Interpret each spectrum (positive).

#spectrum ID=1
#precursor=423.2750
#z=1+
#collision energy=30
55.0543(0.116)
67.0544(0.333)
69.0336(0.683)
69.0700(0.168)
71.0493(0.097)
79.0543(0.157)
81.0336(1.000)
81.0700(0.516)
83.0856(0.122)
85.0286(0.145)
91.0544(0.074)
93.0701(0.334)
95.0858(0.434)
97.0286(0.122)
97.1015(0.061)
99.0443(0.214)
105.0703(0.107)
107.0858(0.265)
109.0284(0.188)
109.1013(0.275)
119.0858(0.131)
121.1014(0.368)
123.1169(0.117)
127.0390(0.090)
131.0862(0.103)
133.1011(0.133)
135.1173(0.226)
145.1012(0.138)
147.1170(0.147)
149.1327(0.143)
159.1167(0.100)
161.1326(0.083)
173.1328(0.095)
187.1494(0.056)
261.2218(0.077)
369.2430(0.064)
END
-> Assigned ions: 95.0858 C7H11+, 81.0700 C6H9+, 81.0336 C5H5O+, 69.0336 C4H5O+. The ion is C24H39O6+. Estimated probability 0.98. Observed at 6.2 min.

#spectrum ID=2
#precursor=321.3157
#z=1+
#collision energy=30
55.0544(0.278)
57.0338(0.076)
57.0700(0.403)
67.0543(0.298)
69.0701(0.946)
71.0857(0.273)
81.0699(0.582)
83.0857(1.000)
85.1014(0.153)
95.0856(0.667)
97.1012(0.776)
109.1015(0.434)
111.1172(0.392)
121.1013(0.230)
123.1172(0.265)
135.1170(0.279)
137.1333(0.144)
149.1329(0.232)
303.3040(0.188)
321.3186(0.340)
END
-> Fragments: 109.1015 C8H13+, 97.1012 C7H13+, 95.0856 C7H11+, 83.0857 C6H11+, 81.0699 C6H9+, 69.0701 C5H9+. The ion is C22H41O+. Likely class: Fatty Acyls. Estimated probability 1.00. Observed at 6.2 min.

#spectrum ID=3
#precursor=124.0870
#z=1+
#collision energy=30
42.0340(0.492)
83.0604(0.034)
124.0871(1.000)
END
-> Main product ions: 83.0604 C4H7N2+, 42.0340 C2H4N+. Ion C6H10N3+, likely [M+H]+ of C6H9N3; structure open. Estimated probability 0.92. Observed at 6.2 min.
Ranked candidates for C6H9N3 [M+H]+: 2,4,6-trimethyl-1,3,5-triazine, Cc1nc(C)nc(C)n1, p=0.43 | 3,3'-Iminobispropanenitrile, N#CCCNCCC#N, p=0.10 | 2,5-dimethylpyrimidin-4-amine, Cc1ncc(C)c(N)n1, p=0.03 | other, p=0.44

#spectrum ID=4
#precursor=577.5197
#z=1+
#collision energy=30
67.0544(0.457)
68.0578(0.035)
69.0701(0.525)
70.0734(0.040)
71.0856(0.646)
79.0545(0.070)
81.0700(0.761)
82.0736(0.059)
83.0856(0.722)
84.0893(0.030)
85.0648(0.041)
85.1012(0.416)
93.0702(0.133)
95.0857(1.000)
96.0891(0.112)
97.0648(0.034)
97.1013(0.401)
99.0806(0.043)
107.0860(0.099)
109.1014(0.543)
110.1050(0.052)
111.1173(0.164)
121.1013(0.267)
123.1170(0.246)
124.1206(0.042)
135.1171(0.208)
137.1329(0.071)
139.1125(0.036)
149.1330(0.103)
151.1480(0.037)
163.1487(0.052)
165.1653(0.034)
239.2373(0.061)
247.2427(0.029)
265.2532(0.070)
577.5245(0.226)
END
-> Main product ions: 95.0857 C7H11+, 81.0700 C6H9+. The ion is C37H69O4+. Likely class: Glycerolipids. Estimated probability 1.00. Observed at 6.2 min.

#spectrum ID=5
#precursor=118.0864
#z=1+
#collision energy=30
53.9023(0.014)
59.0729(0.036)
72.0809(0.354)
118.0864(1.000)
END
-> The ion is C5H12NO2+. Likely class: Carboxylic acids and derivatives. Estimated probability 0.99. Observed at 6.2 min.

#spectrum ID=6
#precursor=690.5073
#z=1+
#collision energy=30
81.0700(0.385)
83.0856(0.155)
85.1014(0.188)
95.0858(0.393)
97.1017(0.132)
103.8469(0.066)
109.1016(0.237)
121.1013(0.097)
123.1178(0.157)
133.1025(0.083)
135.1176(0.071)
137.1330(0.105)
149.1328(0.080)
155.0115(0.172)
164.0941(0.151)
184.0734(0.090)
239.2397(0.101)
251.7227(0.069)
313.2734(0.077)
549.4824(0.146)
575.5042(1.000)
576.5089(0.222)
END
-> Assigned ions: 95.0858 C7H11+, 81.0700 C6H9+. The ion is C37H73NO8P+. Likely class: Glycerophospholipids. Estimated probability 0.94. Observed at 6.2 min.

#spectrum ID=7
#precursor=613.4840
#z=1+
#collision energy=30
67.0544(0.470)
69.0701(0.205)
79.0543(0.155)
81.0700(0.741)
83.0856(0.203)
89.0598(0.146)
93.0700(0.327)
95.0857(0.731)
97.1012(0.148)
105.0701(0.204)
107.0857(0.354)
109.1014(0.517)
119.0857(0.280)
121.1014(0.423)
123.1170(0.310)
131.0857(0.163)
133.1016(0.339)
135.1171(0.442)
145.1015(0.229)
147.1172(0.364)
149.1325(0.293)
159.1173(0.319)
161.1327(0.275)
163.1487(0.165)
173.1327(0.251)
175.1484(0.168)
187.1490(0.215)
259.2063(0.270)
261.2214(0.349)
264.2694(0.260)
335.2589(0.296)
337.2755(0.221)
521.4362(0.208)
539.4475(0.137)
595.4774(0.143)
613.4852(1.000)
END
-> Fragment formulas: 109.1014 C8H13+, 95.0857 C7H11+, 81.0700 C6H9+. Ion C39H65O5+, likely [M+H]+ of C39H64O5; structure open. Likely class: Glycerolipids. Estimated probability 0.94. Observed at 6.2 min.

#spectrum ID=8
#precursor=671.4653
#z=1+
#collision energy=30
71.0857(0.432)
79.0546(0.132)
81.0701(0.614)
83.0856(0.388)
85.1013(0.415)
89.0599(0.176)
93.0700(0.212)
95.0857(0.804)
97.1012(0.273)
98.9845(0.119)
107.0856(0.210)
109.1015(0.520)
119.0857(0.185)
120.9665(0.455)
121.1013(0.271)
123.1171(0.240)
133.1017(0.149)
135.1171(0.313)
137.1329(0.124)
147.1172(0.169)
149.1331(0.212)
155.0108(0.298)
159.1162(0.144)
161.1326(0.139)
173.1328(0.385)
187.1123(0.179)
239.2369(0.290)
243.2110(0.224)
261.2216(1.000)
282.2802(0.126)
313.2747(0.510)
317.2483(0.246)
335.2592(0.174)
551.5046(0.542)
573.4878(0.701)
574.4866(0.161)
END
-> Peaks explained: 573.4878 C37H65O4+, 261.2216 C18H29O+, 95.0857 C7H11+. Ion C37H68O8P+, likely [M+H]+ of C37H67O8P; structure open. Likely class: Glycerophospholipids. Estimated probability 0.99. Observed at 6.2 min.

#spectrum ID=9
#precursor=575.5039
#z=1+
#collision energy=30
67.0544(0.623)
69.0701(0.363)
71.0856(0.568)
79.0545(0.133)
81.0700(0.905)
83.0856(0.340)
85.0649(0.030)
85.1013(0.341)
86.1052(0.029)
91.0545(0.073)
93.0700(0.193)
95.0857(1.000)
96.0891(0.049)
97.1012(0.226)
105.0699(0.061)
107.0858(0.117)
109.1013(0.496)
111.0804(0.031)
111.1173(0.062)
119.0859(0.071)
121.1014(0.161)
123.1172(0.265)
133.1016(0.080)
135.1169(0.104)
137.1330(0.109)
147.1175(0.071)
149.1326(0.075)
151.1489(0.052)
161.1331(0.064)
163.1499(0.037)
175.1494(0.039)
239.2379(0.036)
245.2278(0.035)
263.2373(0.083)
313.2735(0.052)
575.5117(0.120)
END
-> Fragment formulas: 109.1013 C8H13+, 95.0857 C7H11+, 81.0700 C6H9+, 71.0856 C5H11+, 69.0701 C5H9+, 67.0544 C5H7+. The ion is C37H67O4+. Likely class: Glycerolipids. Estimated probability 1.00. Observed at 6.2 min.

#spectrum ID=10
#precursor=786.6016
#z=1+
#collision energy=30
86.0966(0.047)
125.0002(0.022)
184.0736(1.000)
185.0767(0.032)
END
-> Peaks explained: 184.0736 C5H15NO4P+, 86.0966 C5H12N+. PC 36:2, C44H84NO8P, [M+H]+; phosphatidylcholine by its class-specific fragments. Observed at 6.2 min.

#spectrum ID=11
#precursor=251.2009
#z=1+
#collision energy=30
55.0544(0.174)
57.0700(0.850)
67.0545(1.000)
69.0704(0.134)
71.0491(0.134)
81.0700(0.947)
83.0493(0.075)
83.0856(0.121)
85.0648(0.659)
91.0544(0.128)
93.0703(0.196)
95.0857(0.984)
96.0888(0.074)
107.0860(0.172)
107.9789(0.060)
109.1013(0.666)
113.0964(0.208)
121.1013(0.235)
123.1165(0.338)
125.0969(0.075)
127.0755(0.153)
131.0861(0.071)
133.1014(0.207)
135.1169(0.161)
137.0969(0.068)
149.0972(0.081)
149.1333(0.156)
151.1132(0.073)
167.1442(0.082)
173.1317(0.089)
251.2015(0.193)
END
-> Peaks explained: 95.0857 C7H11+, 81.0700 C6H9+, 67.0545 C5H7+. The ion is C16H27O2+. Estimated probability 1.00. Observed at 6.2 min.

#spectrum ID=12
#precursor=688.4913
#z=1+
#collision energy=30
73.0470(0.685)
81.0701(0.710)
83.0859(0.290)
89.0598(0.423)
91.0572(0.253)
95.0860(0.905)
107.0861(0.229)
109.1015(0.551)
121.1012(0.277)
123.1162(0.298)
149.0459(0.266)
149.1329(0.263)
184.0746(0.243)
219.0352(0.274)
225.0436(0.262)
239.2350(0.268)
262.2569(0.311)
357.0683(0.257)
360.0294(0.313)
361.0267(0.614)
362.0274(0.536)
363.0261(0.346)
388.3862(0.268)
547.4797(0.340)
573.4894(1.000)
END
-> Main product ions: 109.1015 C8H13+, 95.0860 C7H11+, 81.0701 C6H9+. The ion is C37H71NO8P+. Likely class: Glycerophospholipids. Estimated probability 0.91. Observed at 6.2 min.

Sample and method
Source: Thermus thermophilus
MS platform: Thermo Orbitrap Exploris 120
Material: sterilized milk culture
Strain: isolate AR1
Treatment: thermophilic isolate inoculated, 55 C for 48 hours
Method: positive ion mode
Group: thermophile
Sample: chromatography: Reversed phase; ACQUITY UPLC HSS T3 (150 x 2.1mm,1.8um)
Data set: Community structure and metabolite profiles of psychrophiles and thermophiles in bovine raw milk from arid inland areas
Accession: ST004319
